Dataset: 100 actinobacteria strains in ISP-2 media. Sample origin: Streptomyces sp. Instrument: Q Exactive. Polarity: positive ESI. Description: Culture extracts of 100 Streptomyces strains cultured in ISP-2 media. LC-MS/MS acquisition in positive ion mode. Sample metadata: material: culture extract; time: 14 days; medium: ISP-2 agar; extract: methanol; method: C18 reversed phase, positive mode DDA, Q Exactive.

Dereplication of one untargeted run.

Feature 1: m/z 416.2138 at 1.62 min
[127.039,17] [C6H7O3+] | [145.050,49] [C6H9O4+] | [163.060,100] [C6H11O5+] | [164.064,4]
ID: Likely formula C16H30O11 ([M+NH4]+, ion C16H34NO11+).
Structure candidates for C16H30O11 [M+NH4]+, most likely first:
CCCCOC1OC(CO)C(OC2OC(CO)C(O)C(O)C2O)C(O)C1O (0.09)
CC(C)(C)OC1OC(COC2OC(CO)C(O)C(O)C2O)C(O)C(O)C1O (0.04)
none of these (0.87)

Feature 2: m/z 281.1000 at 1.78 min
[120.066,15] [C4H10NO3+] | [123.081,2] | [136.062,100] [C5H6N5+] | [137.065,3] | [162.041,75] [C6H4N5O+] | [173.108,5] | [191.118,8] | [209.129,25] | [217.039,2] | [226.155,17] | [241.155,3] | [281.100,16] [C10H13N6O4+ precursor]
ID: Likely formula C10H12N6O4 ([M+H]+, ion C10H13N6O4+).
Structure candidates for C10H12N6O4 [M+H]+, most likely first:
3-hydroxy-2-(7H-purin-6-ylcarbamoylamino)butanoic acid, CC(O)C(NC(=O)Nc1ncnc2nc[nH]c12)C(=O)O (0.37)
none of these (0.63)

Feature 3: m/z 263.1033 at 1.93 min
[116.071,23] [C5H10NO2+] | [120.081,14] [C8H10N+] | [130.065,5] [C9H8N+] | [157.076,100] [C10H9N2+] | [158.060,6] [C10H8NO+] | [158.080,4] | [169.086,3] | [175.087,37] [C10H11N2O+ (loss of C3H4O3)] | [176.090,2] | [199.087,3] | [203.082,31] [C11H11N2O2+ (loss of C2H4O2)] | [217.098,9] [C12H13N2O2+ (loss of CH2O2)] | [221.092,36] [C11H13N2O3+ (loss of C2H2O)] | [245.093,15] [C13H13N2O3+ (loss of H2O)] | [263.103,6] [C13H15N2O4+ precursor]
ID: Likely formula C13H14N2O4 ([M+H]+, ion C13H15N2O4+). Likely class: Indoles and derivatives.
Structure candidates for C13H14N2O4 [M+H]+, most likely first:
CC(=O)N1C(C(=O)O)CC2(O)c3ccccc3NC12 (0.40)
2-acetamido-3-(2-oxo-1,3-dihydroindol-3-yl)propanoic acid, CC(=O)NC(CC1C(=O)Nc2ccccc21)C(=O)O (0.16)
none of these (0.44)

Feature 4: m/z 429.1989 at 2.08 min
[116.071,3] | [159.077,37] [C6H11N2O3+] | [175.119,4] | [187.072,5] [C7H11N2O4+] | [187.123,6] [C12H15N2+] | [197.092,11] [C9H13N2O3+] | [197.129,20] [C10H17N2O2+] | [205.082,100] [C7H13N2O5+] | [206.086,3] | [225.124,9] [C11H17N2O3+] | [340.151,3]
ID: Likely formula C18H28N4O8 ([M+H]+, ion C18H29N4O8+).

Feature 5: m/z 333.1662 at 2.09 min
[111.081,7] [C7H11O+] | [113.071,27] [C5H9N2O+] | [114.055,62] [C5H8NO2+] | [116.071,7] [C5H10NO2+] | [131.082,38] [C5H11N2O2+] | [132.066,12] [C5H10NO3+] | [156.102,23] [C8H14NO2+] | [157.086,8] [C8H13O3+] | [159.077,12] [C6H11N2O3+] | [174.113,14] [C8H16NO3+] | [175.097,13] [C8H15O4+] | [177.087,65] [C6H13N2O4+] | [241.155,100] [C12H21N2O3+ (loss of C2H4O4)] | [242.159,7] | [269.150,57] [C13H21N2O4+ (loss of CH2O2 + H2O)] | [287.161,39] [C13H23N2O5+ (loss of CH2O2)] | [297.145,26] [C14H21N2O5+ (loss of 2 H2O)] | [315.155,6] [C14H23N2O6+ (loss of H2O)]
ID: Likely formula C14H24N2O7 ([M+H]+, ion C14H25N2O7+).

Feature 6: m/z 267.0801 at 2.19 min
[151.076,38] [C9H11O2+] | [178.032,2] | [190.032,100] [C10H8NOS+ (loss of C2H7NO2)] | [191.036,5] | [207.059,3] | [208.043,27] [C10H10NO2S+ (loss of C2H5NO)] | [225.070,21] [C10H13N2O2S+ (loss of C2H2O)] | [249.069,3] | [249.124,2] | [250.054,5] [C12H12NO3S+ (loss of NH3)] | [250.108,12] | [267.080,70] [C12H15N2O3S+ precursor]
ID: Likely formula C12H14N2O3S ([M+H]+, ion C12H15N2O3S+).

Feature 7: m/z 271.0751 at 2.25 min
[156.012,13] [C6H6NO2S+] | [174.022,41] [C6H8NO3S+ (loss of C5H7NO)] | [188.071,8] [C11H10NO2+ (loss of H5NO2S)] | [189.074,2] | [207.059,49] [C10H11N2OS+ (loss of CH2O2 + H2O)] | [208.063,3] | [225.070,100] [C10H13N2O2S+ (loss of CH2O2)] | [226.074,5] | [231.074,3] | [253.065,29] [C11H13N2O3S+ (loss of H2O)] | [254.068,2] | [271.075,42] [C11H15N2O4S+ precursor]
ID: Likely formula C11H14N2O4S ([M+H]+, ion C11H15N2O4S+). Likely class: Carboxylic acids and derivatives.
Structure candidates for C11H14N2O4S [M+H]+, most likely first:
CC(O)c1nc(C(=O)N2CCCC2C(=O)O)cs1 (in silico) (0.19)
none of these (0.81)

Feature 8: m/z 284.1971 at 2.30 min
[112.076,2] | [126.091,8] [C7H12NO+] | [141.102,2] | [197.165,5] [C11H21N2O+ (loss of C3H5NO2)] | [207.149,2] | [224.176,8] [C12H22N3O+ (loss of C2H4O2)] | [225.160,100] [C12H21N2O2+ (loss of C2H5NO)] | [226.163,7] | [242.186,85] [C12H24N3O2+ (loss of C2H2O)] | [243.190,6] | [256.202,4] [C13H26N3O2+ (loss of CO)] | [266.186,5] [C14H24N3O2+ (loss of H2O)] | [284.197,98] [C14H26N3O3+ precursor]
ID: The ion is C14H26N3O3+.
